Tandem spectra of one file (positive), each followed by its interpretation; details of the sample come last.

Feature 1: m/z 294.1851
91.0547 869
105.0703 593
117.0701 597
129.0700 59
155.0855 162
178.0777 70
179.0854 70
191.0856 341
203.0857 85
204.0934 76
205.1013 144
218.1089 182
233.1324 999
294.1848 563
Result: Composition C20H24NO+; not identified further. Likely class: Dibenzocycloheptenes. Retention 4.9 min.
Peak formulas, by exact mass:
- 91.0547 C7H7+
- 105.0703 C8H9+
- 117.0701 C9H9+
- 129.0700 C10H9+
- 155.0855 C12H11+
- 179.0854 C14H11+
- 191.0856 C15H11+
- 205.1013 C16H13+
- 218.1089 C17H14+•
- 233.1324 C18H17+
- 294.1848 C20H24NO+ (precursor)

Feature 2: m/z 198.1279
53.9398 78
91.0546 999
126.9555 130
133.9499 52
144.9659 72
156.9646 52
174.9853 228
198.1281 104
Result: Composition C14H16N+; not identified further. Likely class: Benzene and substituted derivatives. Retention 3.4 min.
Peak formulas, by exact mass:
- 91.0546 C7H7+
- 198.1281 C14H16N+ (precursor)

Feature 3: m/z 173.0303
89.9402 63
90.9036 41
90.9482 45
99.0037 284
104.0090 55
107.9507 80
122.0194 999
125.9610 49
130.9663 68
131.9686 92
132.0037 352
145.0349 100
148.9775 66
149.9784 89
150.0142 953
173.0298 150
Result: No annotation. Retention 4.7 min.

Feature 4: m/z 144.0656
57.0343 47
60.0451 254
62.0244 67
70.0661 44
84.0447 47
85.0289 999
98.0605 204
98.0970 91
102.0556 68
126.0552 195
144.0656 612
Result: Composition C6H10NO3+; not identified further. Retention 0.2 min.
Peak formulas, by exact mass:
- 57.0343 C3H5O+
- 60.0451 C2H6NO+
- 62.0244 CH4NO2+
- 70.0661 C4H8N+
- 84.0447 C4H6NO+
- 85.0289 C4H5O2+
- 98.0605 C5H8NO+
- 102.0556 C4H8NO2+
- 126.0552 C6H8NO2+
- 144.0656 C6H10NO3+ (precursor)

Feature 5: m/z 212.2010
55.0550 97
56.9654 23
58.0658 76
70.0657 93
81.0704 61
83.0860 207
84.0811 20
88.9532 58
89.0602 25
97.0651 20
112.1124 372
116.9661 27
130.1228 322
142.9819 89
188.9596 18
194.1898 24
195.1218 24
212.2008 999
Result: C13H26NO+; most likely C13H25NO as [M+H]+. No structure assigned. Retention 3.7 min.
Peak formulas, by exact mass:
- 55.0550 C4H7+
- 58.0658 C3H8N+
- 70.0657 C4H8N+
- 81.0704 C6H9+
- 83.0860 C6H11+
- 84.0811 C5H10N+
- 97.0651 C6H9O+
- 112.1124 C7H14N+
- 130.1228 C7H16NO+
- 212.2008 C13H26NO+ (precursor)

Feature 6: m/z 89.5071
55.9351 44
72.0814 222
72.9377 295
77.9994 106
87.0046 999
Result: Not annotated. Retention 2.4 min.

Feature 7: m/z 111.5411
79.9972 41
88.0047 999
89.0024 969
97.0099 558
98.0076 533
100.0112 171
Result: Unassigned. Retention 4.7 min.

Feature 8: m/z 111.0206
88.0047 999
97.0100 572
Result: No confident match or formula. Retention 3.1 min.

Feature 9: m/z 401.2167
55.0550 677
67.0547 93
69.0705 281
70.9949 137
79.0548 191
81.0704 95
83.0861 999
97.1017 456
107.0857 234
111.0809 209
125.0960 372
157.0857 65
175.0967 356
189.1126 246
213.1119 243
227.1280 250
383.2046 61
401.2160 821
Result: Best ion formula, uncertain: C20H33O8+. Retention 4.9 min.
Peak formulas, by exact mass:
- 55.0550 C4H7+
- 67.0547 C5H7+
- 69.0705 C5H9+
- 79.0548 C6H7+
- 81.0704 C6H9+
- 83.0861 C6H11+
- 97.1017 C7H13+
- 107.0857 C8H11+
- 111.0809 C7H11O+
- 125.0960 C8H13O+
- 157.0857 C8H13O3+
- 175.0967 C8H15O4+
- 189.1126 C9H17O4+
- 213.1119 C11H17O4+
- 227.1280 C12H19O4+
- 401.2160 C20H33O8+ (precursor)

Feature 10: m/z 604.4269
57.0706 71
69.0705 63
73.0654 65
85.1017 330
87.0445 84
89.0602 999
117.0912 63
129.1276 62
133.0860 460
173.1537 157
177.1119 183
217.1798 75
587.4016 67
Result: C28H62NO12+; most likely C28H58O12 as [M+NH4]+. No structure assigned. Likely class: Organooxygen compounds. Retention 5.4 min.
Chance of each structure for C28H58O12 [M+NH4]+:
- CCCCCCOCCOCCOCCOCCOCCOCCOCCOCCOCCOCCOCCO (49%)
- CCC(C)CCOCCOCCOCCOCCOCCOCCOCCOCCOCCOCCOCCO (in silico) (4%)
- not listed (47%)
Peak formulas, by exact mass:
- 57.0706 C4H9+
- 69.0705 C5H9+
- 73.0654 C4H9O+
- 85.1017 C6H13+
- 87.0445 C4H7O2+
- 89.0602 C4H9O2+
- 117.0912 C6H13O2+
- 129.1276 C8H17O+
- 133.0860 C6H13O3+
- 173.1537 C10H21O2+
- 177.1119 C8H17O4+
- 217.1798 C12H25O3+
- 587.4016 C28H59O12+

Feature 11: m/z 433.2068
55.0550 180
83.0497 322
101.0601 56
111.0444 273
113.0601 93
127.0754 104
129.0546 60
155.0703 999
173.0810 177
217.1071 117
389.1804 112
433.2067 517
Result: Composition C20H33O10+; not identified further. Likely class: Carboxylic acids and derivatives. Retention 5.0 min.
Peak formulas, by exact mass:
- 55.0550 C4H7+
- 83.0497 C5H7O+
- 101.0601 C5H9O2+
- 111.0444 C6H7O2+
- 113.0601 C6H9O2+
- 127.0754 C7H11O2+
- 129.0546 C6H9O3+
- 155.0703 C8H11O3+
- 173.0810 C8H13O4+
- 217.1071 C10H17O5+
- 389.1804 C18H29O9+
- 433.2067 C20H33O10+ (precursor)

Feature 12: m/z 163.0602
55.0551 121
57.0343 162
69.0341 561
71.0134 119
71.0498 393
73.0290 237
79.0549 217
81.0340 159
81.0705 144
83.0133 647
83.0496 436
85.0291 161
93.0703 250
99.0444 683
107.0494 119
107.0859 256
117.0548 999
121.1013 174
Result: Composition C6H11O5+; not identified further. Retention 0.2 min.
Peak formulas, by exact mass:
- 55.0551 C4H7+
- 57.0343 C3H5O+
- 69.0341 C4H5O+
- 71.0134 C3H3O2+
- 71.0498 C4H7O+
- 73.0290 C3H5O2+
- 81.0340 C5H5O+
- 83.0133 C4H3O2+
- 83.0496 C5H7O+
- 85.0291 C4H5O2+
- 99.0444 C5H7O2+
- 117.0548 C5H9O3+

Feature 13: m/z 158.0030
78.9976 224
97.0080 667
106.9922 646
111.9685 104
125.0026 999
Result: Not annotated. Retention 1.7 min.

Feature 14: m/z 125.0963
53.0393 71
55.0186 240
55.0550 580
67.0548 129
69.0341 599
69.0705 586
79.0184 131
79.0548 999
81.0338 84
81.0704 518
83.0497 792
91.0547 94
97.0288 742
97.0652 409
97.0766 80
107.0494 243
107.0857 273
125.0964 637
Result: Composition C8H13O+; not identified further. Retention 0.2 min.
Peak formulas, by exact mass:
- 53.0393 C4H5+
- 55.0186 C3H3O+
- 55.0550 C4H7+
- 67.0548 C5H7+
- 69.0341 C4H5O+
- 69.0705 C5H9+
- 79.0548 C6H7+
- 81.0338 C5H5O+
- 81.0704 C6H9+
- 83.0497 C5H7O+
- 91.0547 C7H7+
- 97.0652 C6H9O+
- 107.0857 C8H11+
- 125.0964 C8H13O+ (precursor)

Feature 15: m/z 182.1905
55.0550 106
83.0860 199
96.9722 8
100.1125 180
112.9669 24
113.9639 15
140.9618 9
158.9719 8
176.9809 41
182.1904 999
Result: Composition C12H24N+; not identified further. Likely class: Organonitrogen compounds. Retention 3.5 min.
Peak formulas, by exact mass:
- 55.0550 C4H7+
- 83.0860 C6H11+
- 100.1125 C6H14N+
- 182.1904 C12H24N+ (precursor)

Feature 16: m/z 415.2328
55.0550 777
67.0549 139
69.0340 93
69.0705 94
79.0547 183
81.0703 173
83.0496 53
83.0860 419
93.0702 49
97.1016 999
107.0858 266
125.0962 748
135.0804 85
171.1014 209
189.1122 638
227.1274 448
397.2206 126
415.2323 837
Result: Composition C21H35O8+; not identified further. Retention 5.1 min.
Peak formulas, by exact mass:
- 55.0550 C4H7+
- 67.0549 C5H7+
- 69.0340 C4H5O+
- 69.0705 C5H9+
- 79.0547 C6H7+
- 81.0703 C6H9+
- 83.0496 C5H7O+
- 83.0860 C6H11+
- 93.0702 C7H9+
- 97.1016 C7H13+
- 107.0858 C8H11+
- 125.0962 C8H13O+
- 135.0804 C9H11O+
- 171.1014 C9H15O3+
- 189.1122 C9H17O4+
- 227.1274 C12H19O4+
- 415.2323 C21H35O8+ (precursor)

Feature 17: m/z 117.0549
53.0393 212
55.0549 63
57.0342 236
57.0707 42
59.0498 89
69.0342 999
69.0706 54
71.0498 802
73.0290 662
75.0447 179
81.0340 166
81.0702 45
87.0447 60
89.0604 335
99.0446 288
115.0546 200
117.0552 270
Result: Level 3: related to the [M+H-H2O]+ ion of Monomethyl glutaric acid, COC(=O)CCCC(=O)O, with -C (-12.0000 Da). 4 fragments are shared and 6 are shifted. That gives C5H9O3+. Treat the relationship as a lead only. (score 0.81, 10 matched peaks) Co-elutes with scan 12, which gives this ion as a fragment: possibly formed in the source. Retention 0.2 min.
Peak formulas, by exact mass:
- 53.0393 C4H5+
- 55.0549 C4H7+
- 57.0342 C3H5O+
- 59.0498 C3H7O+
- 69.0342 C4H5O+
- 71.0498 C4H7O+
- 73.0290 C3H5O2+
- 81.0340 C5H5O+
- 87.0447 C4H7O2+
- 99.0446 C5H7O2+
- 117.0552 C5H9O3+ (precursor)

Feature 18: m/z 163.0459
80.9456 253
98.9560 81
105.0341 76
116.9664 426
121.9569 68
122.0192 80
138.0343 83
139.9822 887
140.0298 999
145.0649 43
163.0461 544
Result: Not annotated. Retention 4.8 min.

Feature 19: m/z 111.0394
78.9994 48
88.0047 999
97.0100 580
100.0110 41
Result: No confident match or formula. Retention 5.6 min.

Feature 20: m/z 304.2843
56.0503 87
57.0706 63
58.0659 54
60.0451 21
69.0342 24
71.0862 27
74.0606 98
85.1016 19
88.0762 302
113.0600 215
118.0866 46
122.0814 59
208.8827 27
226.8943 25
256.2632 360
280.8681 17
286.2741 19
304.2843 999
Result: Composition C17H38NO3+; not identified further. Likely class: Organonitrogen compounds. Retention 5.6 min.
Peak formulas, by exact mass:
- 56.0503 C3H6N+
- 57.0706 C4H9+
- 58.0659 C3H8N+
- 60.0451 C2H6NO+
- 69.0342 C4H5O+
- 71.0862 C5H11+
- 74.0606 C3H8NO+
- 85.1016 C6H13+
- 88.0762 C4H10NO+
- 113.0600 C6H9O2+
- 118.0866 C5H12NO2+
- 122.0814 C4H12NO3+
- 256.2632 C16H34NO+
- 286.2741 C17H36NO2+
- 304.2843 C17H38NO3+ (precursor)

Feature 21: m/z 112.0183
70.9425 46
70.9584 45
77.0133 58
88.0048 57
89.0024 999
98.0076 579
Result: No confident match or formula. Retention 3.0 min.

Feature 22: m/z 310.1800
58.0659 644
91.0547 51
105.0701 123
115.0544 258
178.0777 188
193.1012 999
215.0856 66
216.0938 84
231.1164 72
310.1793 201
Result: Composition C20H24NO2+; not identified further. Likely class: Dibenzocycloheptenes. Retention 4.7 min.
Peak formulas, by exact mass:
- 58.0659 C3H8N+
- 91.0547 C7H7+
- 105.0701 C8H9+
- 115.0544 C9H7+
- 178.0777 C14H10+•
- 193.1012 C15H13+
- 215.0856 C17H11+
- 231.1164 C18H15+
- 310.1793 C20H24NO2+ (precursor)

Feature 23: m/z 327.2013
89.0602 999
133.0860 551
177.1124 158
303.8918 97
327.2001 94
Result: Composition C14H31O8+; not identified further. Likely class: Organooxygen compounds. Retention 2.8 min.
Peak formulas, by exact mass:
- 89.0602 C4H9O2+
- 133.0860 C6H13O3+
- 177.1124 C8H17O4+
- 327.2001 C14H31O8+ (precursor)

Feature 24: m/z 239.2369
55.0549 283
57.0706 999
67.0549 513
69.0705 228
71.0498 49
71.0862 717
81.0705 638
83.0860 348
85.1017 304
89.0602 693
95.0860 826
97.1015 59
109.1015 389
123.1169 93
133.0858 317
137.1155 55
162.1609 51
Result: Composition C16H31O+; not identified further. Likely class: Fatty Acyls. Retention 0.1 min.
Peak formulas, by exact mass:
- 55.0549 C4H7+
- 57.0706 C4H9+
- 67.0549 C5H7+
- 69.0705 C5H9+
- 71.0498 C4H7O+
- 71.0862 C5H11+
- 81.0705 C6H9+
- 83.0860 C6H11+
- 85.1017 C6H13+
- 95.0860 C7H11+
- 97.1015 C7H13+
- 109.1015 C8H13+
- 123.1169 C9H15+

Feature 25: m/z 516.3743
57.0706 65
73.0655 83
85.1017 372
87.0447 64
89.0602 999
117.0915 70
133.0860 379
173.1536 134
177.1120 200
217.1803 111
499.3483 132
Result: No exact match. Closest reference: Polidocanol, CCCCCCCCCCCCOCCOCCOCCOCCOCCOCCOCCOCCOCCO ([M+NH4]+ 600.4681), shifted by -84.0939 (-C6H12). 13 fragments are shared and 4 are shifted. Likely C24H50O10, observed as [M+NH4]+. Suggests C6H12 fewer (shorter chain). The link is tentative. Retention 5.3 min.
Peak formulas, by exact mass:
- 57.0706 C4H9+
- 73.0655 C4H9O+
- 85.1017 C6H13+
- 87.0447 C4H7O2+
- 89.0602 C4H9O2+
- 117.0915 C6H13O2+
- 133.0860 C6H13O3+
- 173.1536 C10H21O2+
- 177.1120 C8H17O4+
- 217.1803 C12H25O3+
- 499.3483 C24H51O10+

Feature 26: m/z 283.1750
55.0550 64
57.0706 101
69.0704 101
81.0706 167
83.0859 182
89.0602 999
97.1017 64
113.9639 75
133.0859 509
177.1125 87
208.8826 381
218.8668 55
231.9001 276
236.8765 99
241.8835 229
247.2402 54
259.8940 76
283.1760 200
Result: Composition C12H27O7+; not identified further. Likely class: Organooxygen compounds. May be an in-source fragment. Retention 2.8 min.
Peak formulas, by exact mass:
- 55.0550 C4H7+
- 57.0706 C4H9+
- 69.0704 C5H9+
- 81.0706 C6H9+
- 83.0859 C6H11+
- 89.0602 C4H9O2+
- 97.1017 C7H13+
- 133.0859 C6H13O3+
- 177.1125 C8H17O4+
- 283.1760 C12H27O7+ (precursor)

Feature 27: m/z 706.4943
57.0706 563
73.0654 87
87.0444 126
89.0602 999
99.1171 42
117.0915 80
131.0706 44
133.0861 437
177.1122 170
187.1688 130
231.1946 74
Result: C33H72NO14+; most likely C33H68O14 as [M+NH4]+. No structure assigned. Likely class: Organooxygen compounds. Retention 5.8 min.
Chance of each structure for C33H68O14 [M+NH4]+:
- CCCCCCCOCCOCCOCCOCCOCCOCCOCCOCCOCCOCCOCCOCCOCCO (in silico) (19%)
- not listed (81%)
Peak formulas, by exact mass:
- 57.0706 C4H9+
- 73.0654 C4H9O+
- 87.0444 C4H7O2+
- 89.0602 C4H9O2+
- 99.1171 C7H15+
- 117.0915 C6H13O2+
- 131.0706 C6H11O3+
- 133.0861 C6H13O3+
- 177.1122 C8H17O4+

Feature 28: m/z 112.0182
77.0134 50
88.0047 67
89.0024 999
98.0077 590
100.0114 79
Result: Unassigned. Retention 3.9 min.

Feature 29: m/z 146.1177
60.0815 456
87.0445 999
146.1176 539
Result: Composition C7H16NO2+; not identified further. Retention 0.3 min.
Peak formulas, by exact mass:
- 60.0815 C3H10N+
- 87.0445 C4H7O2+
- 146.1176 C7H16NO2+ (precursor)

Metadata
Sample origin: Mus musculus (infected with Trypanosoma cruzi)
MS platform: Q Exactive
Preparation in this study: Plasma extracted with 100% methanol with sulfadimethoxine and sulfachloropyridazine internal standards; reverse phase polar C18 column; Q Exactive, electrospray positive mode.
Extract: methanol (100%)
Material: blood plasma
Latitude and longitude as deposited: 35.19 N, 97.44 W
Health: acute Chagas disease
Method: polar C18, positive mode, Q Exactive
Treatment: vehicle
Data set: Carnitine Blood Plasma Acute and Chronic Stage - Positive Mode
